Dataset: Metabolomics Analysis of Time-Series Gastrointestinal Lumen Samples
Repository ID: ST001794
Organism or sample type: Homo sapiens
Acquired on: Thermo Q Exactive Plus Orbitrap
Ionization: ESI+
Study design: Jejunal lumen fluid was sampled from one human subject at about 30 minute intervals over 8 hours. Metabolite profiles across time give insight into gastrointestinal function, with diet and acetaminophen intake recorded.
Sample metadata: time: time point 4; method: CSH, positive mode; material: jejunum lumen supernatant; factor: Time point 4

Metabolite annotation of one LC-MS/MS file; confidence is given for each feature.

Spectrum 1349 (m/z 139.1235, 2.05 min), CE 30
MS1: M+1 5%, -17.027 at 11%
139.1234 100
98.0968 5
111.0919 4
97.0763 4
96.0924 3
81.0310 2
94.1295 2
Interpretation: Ion formula C8H15N2+; adduct and structure open. Confidence 0.99.
Fragment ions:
- 97.0763 = C5H9N2+ (C3H6 lost)
- 98.0968 = C6H12N+ (C2H3N lost)
- 111.0919 = C6H11N2+ (C2H4 lost)
- 139.1234 = C8H15N2+ precursor

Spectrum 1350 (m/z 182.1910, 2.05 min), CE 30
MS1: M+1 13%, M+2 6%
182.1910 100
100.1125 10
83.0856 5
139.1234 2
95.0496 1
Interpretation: Ion formula C12H24N+; adduct and structure open. Confidence 1.00.
Fragment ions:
- 83.0856 = C6H11+ (C6H13N lost)
- 100.1125 = C6H14N+ (C6H10 lost)
- 182.1910 = C12H24N+ precursor

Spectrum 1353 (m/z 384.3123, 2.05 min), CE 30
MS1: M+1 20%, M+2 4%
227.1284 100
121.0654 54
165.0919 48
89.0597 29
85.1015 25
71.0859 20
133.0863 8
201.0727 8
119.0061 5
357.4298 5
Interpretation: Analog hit: MG 18:3 | [M+NH4]+ | delta +14.0157 | +CH2. So [M+NH4]+ of C22H38O4. Most simply one more CH2 (methylated form or homolog), position undetermined. The link is tentative.
Fragment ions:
- 71.0859 = C5H11+
- 85.1015 = C6H13+
- 121.0654 = C8H9O+
- 165.0919 = C10H13O2+
- 227.1284 = C12H19O4+
